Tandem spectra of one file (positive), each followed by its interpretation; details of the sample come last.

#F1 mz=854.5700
81.0702   11% (C6H9+)
83.0857   9% (C6H11+)
85.1013   6% (C6H13+)
95.0857   19% (C7H11+)
97.1013   6% (C7H13+)
109.1013   9% (C8H13+)
121.1014   4% (C9H13+)
123.1171   4% (C9H15+)
135.1171   5% (C10H15+)
577.5195   100% (C37H69O4+)
Result: Lipid PI 34:1 (C43H81O13P, [M+NH4]+); chains and positions are not fixed. It comes off at 1172 s.

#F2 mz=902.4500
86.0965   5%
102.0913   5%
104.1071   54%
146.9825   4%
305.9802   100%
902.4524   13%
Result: No annotation. It comes off at 1190 s.

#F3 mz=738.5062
81.0702   9% (C6H9+)
83.0859   4% (C6H11+)
85.1017   3%
95.0856   12% (C7H11+)
109.1012   5% (C8H13+)
120.9663   90%
145.9973   7% (C2H6NNaO3P+)
164.0085   100% (C2H8NNaO4P+)
439.2201   3%
575.5042   26%
597.4862   49%
695.4653   23% (C37H69NaO8P+)
738.5040   32% (C39H74NNaO8P+ (precursor))
Result: Ion C39H74NNaO8P+, likely [M+Na]+ of C39H74NO8P; structure open. Class: Glycerophospholipids. It comes off at 1216 s.

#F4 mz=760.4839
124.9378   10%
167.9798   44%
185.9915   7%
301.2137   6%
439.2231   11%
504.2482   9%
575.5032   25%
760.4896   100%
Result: Unknown. It comes off at 1235 s.

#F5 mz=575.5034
79.0544   10% (C6H7+)
81.0701   56% (C6H9+)
83.0858   18% (C6H11+)
85.1014   16% (C6H13+)
91.0543   7% (C7H7+)
93.0701   13% (C7H9+)
95.0856   56% (C7H11+)
97.1013   12% (C7H13+)
99.0806   2%
105.0700   5% (C8H9+)
107.0856   7% (C8H11+)
109.1014   28% (C8H13+)
119.0856   6% (C9H11+)
121.1016   8% (C9H13+)
123.1169   13% (C9H15+)
133.1011   6% (C10H13+)
135.1171   4% (C10H15+)
137.1327   6% (C10H17+)
151.1484   3% (C11H19+)
161.1327   4% (C12H17+)
163.1486   3% (C12H19+)
175.1482   5% (C13H19+)
239.2366   9% (C16H31O+)
263.2376   6% (C18H31O+)
575.5040   100% (C37H67O4+ (precursor))
Result: Precursor ion composition C37H67O4+; no structure assigned. It comes off at 1204 s.

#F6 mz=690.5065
81.0701   19% (C6H9+)
83.0857   7% (C6H11+)
85.1013   6% (C6H13+)
93.0700   3%
95.0856   22% (C7H11+)
97.1014   5% (C7H13+)
109.1013   12% (C8H13+)
121.1011   4%
123.1170   6% (C9H15+)
155.0107   8% (C3H8O5P+)
239.2377   4%
263.2376   5% (C18H31O+)
313.2733   3%
549.4877   3%
575.5040   100%
Result: Composition C37H73NO8P+; not identified further. Class: Glycerophospholipids. It comes off at 1193 s.

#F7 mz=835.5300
79.0545   5% (C6H7+)
81.0702   28% (C6H9+)
83.0856   8% (C6H11+)
85.1013   7% (C6H13+)
93.0700   6% (C7H9+)
95.0856   27% (C7H11+)
97.1014   6% (C7H13+)
107.0858   4% (C8H11+)
109.1014   13% (C8H13+)
123.1169   6% (C9H15+)
133.1014   3%
137.1327   4%
239.2373   5% (C16H31O+)
263.2372   3%
313.2747   3%
575.5040   100% (C37H67O4+)
Result: Ion C43H80O13P+, likely [M+H]+ of C43H79O13P; structure open. Class: Glycerophospholipids. It comes off at 1197 s.

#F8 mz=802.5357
79.0545   6% (C6H7+)
81.0701   11% (C6H9+)
86.0966   45% (C5H12N+)
93.0699   7% (C7H9+)
95.0856   10% (C7H11+)
107.0856   4% (C8H11+)
109.1012   4%
121.1011   4% (C9H13+)
146.9818   100% (C2H5NaO4P+)
597.4880   10%
619.4700   62%
743.4626   28% (C41H69NaO8P+)
802.5358   24% (C44H78NNaO8P+ (precursor))
Result: Composition C44H78NNaO8P+; not identified further. Class: Glycerophospholipids. It comes off at 1181 s.

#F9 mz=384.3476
81.0701   14% (C6H9+)
83.0858   20% (C6H11+)
85.1013   6% (C6H13+)
86.0602   4%
93.0699   5% (C7H9+)
95.0857   18% (C7H11+)
97.0650   6% (C6H9O+)
97.1013   25% (C7H13+)
100.0757   7% (C5H10NO+)
107.0855   5% (C8H11+)
109.1013   10% (C8H13+)
111.0806   6% (C7H11O+)
111.1169   14% (C8H15+)
114.0915   8% (C6H12NO+)
121.1013   11% (C9H13+)
123.1172   7% (C9H15+)
125.0964   4% (C8H13O+)
125.1327   3%
128.1070   6% (C7H14NO+)
135.1169   12% (C10H15+)
137.1325   5% (C10H17+)
139.1120   4% (C9H15O+)
149.1328   11% (C11H17+)
163.1479   6% (C12H19+)
177.1641   3%
303.3048   20% (C22H39+)
321.3153   29% (C22H41O+)
338.3419   100% (C22H44NO+)
Result: Ion C23H46NO3+, likely [M+H]+ of C23H45NO3; structure open. It comes off at 1178 s.
Structure candidates for C23H45NO3 [M+H]+, most likely first: 14% 23-amino-23-oxotricosanoic acid, NC(=O)CCCCCCCCCCCCCCCCCCCCCC(=O)O | 86% other

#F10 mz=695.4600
79.0543   3%
81.0702   16% (C6H9+)
85.1015   4%
95.0856   15% (C7H11+)
109.1013   11% (C8H13+)
120.9665   36%
208.2124   3%
223.0983   3%
228.9568   3%
575.5060   35%
597.4850   100% (C37H66NaO4+)
695.4552   19% (C37H69NaO8P+ (precursor))
Result: Ion C37H69NaO8P+, likely [M+Na]+ of C37H69O8P; structure open. Class: Glycerophospholipids. It comes off at 1190 s.

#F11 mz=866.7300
79.0547   40% (C6H7+)
81.0701   81% (C6H9+)
83.0857   26% (C6H11+)
91.0544   26% (C7H7+)
93.0700   54% (C7H9+)
95.0855   89% (C7H11+)
97.1012   11% (C7H13+)
105.0702   11% (C8H9+)
107.0857   38% (C8H11+)
109.1014   47% (C8H13+)
117.0693   7% (C9H9+)
119.0858   10% (C9H11+)
121.1012   52% (C9H13+)
123.1169   29% (C9H15+)
131.0858   12% (C10H11+)
133.1009   12% (C10H13+)
135.1165   40% (C10H15+)
145.1007   7% (C11H13+)
147.1167   21% (C11H15+)
149.1326   21% (C11H17+)
159.1171   10% (C12H15+)
173.1328   9% (C13H17+)
261.2215   23% (C18H29O+)
569.4568   58% (C37H61O4+)
571.4727   100% (C37H63O4+)
573.4813   9%
595.4733   25% (C39H63O4+)
597.4902   58% (C39H65O4+)
Result: Ion C55H96NO6+, likely [M+NH4]+ of C55H92O6; structure open. Class: Glycerolipids. It comes off at 1287 s.

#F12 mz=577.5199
79.0545   5% (C6H7+)
80.0610   2%
81.0701   39% (C6H9+)
83.0857   23% (C6H11+)
85.1012   14% (C6H13+)
93.0699   5% (C7H9+)
95.0855   45% (C7H11+)
96.9769   2%
97.1012   19% (C7H13+)
107.0855   8% (C8H11+)
109.1016   21% (C8H13+)
111.1171   4% (C8H15+)
121.1011   9% (C9H13+)
123.1167   12% (C9H15+)
135.1166   10% (C10H15+)
149.1326   4% (C11H17+)
223.0461   2%
239.2372   5% (C16H31O+)
265.2523   9% (C18H33O+)
326.3092   2%
331.9629   2%
504.0089   2%
513.2292   2%
571.4222   3%
577.5177   100% (C37H69O4+ (precursor))
Result: Composition C37H69O4+; not identified further. Class: Glycerolipids. It comes off at 1168 s.

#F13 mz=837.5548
81.0702   13% (C6H9+)
83.0858   12% (C6H11+)
85.1013   5% (C6H13+)
95.0856   23% (C7H11+)
109.1013   15% (C8H13+)
111.1169   3%
121.1011   3%
123.1163   5% (C9H15+)
135.1169   6% (C10H15+)
577.5191   100% (C37H69O4+)
577.6100   4%
Result: Ion C43H82O13P+, likely [M+H]+ of C43H81O13P; structure open. Class: Glycerophospholipids. It comes off at 1168 s.

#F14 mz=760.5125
79.0546   3%
81.0701   21% (C6H9+)
83.0857   8% (C6H11+)
85.1014   5% (C6H13+)
93.0700   5% (C7H9+)
95.0856   21% (C7H11+)
97.1013   5% (C7H13+)
107.0857   4%
109.1013   11% (C8H13+)
123.1168   6% (C9H15+)
263.2375   3%
313.2731   3%
350.2693   4%
575.5040   100% (C37H67O4+)
Result: [M+H]+ of PS 34:2, C40H74NO10P (rule-based lipid annotation). Only the total of carbons and double bonds is known. It comes off at 1191 s.

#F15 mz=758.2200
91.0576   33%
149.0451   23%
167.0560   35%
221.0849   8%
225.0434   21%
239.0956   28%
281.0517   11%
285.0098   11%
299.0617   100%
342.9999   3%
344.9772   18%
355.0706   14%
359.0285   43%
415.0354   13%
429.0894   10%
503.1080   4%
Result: No annotation. It comes off at 1293 s.

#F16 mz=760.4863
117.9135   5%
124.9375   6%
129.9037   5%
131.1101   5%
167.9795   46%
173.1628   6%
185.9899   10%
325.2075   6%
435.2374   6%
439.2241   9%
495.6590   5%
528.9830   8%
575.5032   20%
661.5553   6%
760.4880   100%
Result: No confident match or formula. It comes off at 1236 s.

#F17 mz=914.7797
79.0546   31% (C6H7+)
81.0701   98% (C6H9+)
83.0858   29% (C6H11+)
91.0542   18% (C7H7+)
93.0700   52% (C7H9+)
95.0856   96% (C7H11+)
97.1014   27% (C7H13+)
105.0701   16% (C8H9+)
107.0857   38% (C8H11+)
109.1013   51% (C8H13+)
119.0852   22% (C9H11+)
121.1015   40% (C9H13+)
123.1171   23% (C9H15+)
133.1011   19% (C10H13+)
135.1171   36% (C10H15+)
147.1170   17% (C11H15+)
149.1324   27% (C11H17+)
161.1326   16% (C12H17+)
261.2213   41% (C18H29O+)
277.2174   24% (C18H29O2+)
337.2734   23% (C21H37O3+)
597.4904   34% (C39H65O4+)
599.5034   100% (C39H67O4+)
601.5193   82% (C39H69O4+)
603.5337   30% (C39H71O4+)
615.4977   53% (C39H67O5+)
617.5124   59% (C39H69O5+)
879.7365   23%
Result: Composition C57H104NO7+; not identified further. Class: Glycerolipids. It comes off at 1280 s.

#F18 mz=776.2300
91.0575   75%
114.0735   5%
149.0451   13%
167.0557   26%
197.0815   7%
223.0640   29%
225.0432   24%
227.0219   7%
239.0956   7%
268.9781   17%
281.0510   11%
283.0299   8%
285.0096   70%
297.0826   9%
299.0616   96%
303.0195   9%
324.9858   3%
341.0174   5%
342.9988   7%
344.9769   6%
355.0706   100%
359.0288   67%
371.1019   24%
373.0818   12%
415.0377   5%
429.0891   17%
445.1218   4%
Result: Not annotated. It comes off at 1248 s.

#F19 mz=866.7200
79.0545   32% (C6H7+)
81.0701   100% (C6H9+)
83.0859   9% (C6H11+)
91.0543   24% (C7H7+)
93.0701   53% (C7H9+)
95.0857   85% (C7H11+)
97.1011   7% (C7H13+)
105.0700   9% (C8H9+)
107.0857   26% (C8H11+)
109.1013   44% (C8H13+)
119.0857   21% (C9H11+)
121.1011   39% (C9H13+)
123.1170   20% (C9H15+)
131.0859   7% (C10H11+)
133.1013   19% (C10H13+)
135.1164   33% (C10H15+)
147.1172   11% (C11H15+)
149.1329   10% (C11H17+)
159.1172   17% (C12H15+)
161.1328   9% (C12H17+)
235.2061   7% (C16H27O+)
261.2207   21% (C18H29O+)
317.2471   6% (C21H33O2+)
569.4581   52% (C37H61O4+)
571.4731   96% (C37H63O4+)
595.4706   18% (C39H63O4+)
597.4886   53% (C39H65O4+)
742.9759   6%
Result: Lipid: TG 52:7 (C55H92O6, [M+NH4]+). It comes off at 1281 s.

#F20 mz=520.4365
85.1014   3%
107.0492   4% (C7H7O+)
135.0441   4% (C8H7O2+)
149.0601   14% (C9H9O2+)
177.0549   100% (C10H9O3+)
195.0655   9% (C10H11O4+)
205.1227   4% (C13H17O2+)
213.0760   7%
233.1175   10% (C14H17O3+)
Result: Ion C32H58NO4+, likely [M+NH4]+ of C32H54O4; structure open. It comes off at 1288 s.

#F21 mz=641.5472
95.0856   3%
115.0867   100% (C5H11N2O+)
116.0707   15% (C5H10NO2+)
133.0973   4%
141.0661   5% (C6H9N2O2+)
339.3022   3%
349.2847   13% (C21H37N2O2+)
367.2961   6% (C21H39N2O3+)
368.2801   3%
385.3067   21% (C21H41N2O4+)
403.3150   5% (C21H43N2O5+)
623.5366   3%
641.5470   36% (C37H73N2O6+ (precursor))
Result: Ion C37H73N2O6+, likely [M+H]+ of C37H72N2O6; structure open. Class: Carboxylic acids and derivatives. It comes off at 1171 s.

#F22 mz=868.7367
79.0545   23% (C6H7+)
81.0702   42% (C6H9+)
91.0544   16% (C7H7+)
93.0700   22% (C7H9+)
95.0856   42% (C7H11+)
105.0699   7% (C8H9+)
107.0855   23% (C8H11+)
109.1014   24% (C8H13+)
119.0857   9% (C9H11+)
121.1014   21% (C9H13+)
123.1174   5% (C9H15+)
131.0855   7% (C10H11+)
133.1013   6% (C10H13+)
135.1171   10% (C10H15+)
145.1008   7% (C11H13+)
146.0116   5%
147.1166   4% (C11H15+)
149.1328   5% (C11H17+)
159.1175   5% (C12H15+)
163.1482   5% (C12H19+)
243.2108   5% (C18H27+)
259.2072   6% (C18H27O+)
261.2221   9% (C18H29O+)
339.8915   5%
573.4872   100% (C37H65O4+)
595.4730   43% (C39H63O4+)
611.3680   6%
860.6829   6%
Result: [M+NH4]+ of TG 52:6, C55H94O6 (rule-based lipid annotation). Sum composition; the individual chains are not resolved. It comes off at 1230 s.

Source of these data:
Species: Serratia plymuthica
Instrument: Q-Exactive
Study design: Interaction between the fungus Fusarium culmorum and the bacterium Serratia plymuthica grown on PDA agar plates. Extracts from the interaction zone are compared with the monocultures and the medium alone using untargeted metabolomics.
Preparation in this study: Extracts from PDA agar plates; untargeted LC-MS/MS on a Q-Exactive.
Treatment: monoculture
Medium: PDA agar
Title: Fusarium - Serratia Interaction
MassIVE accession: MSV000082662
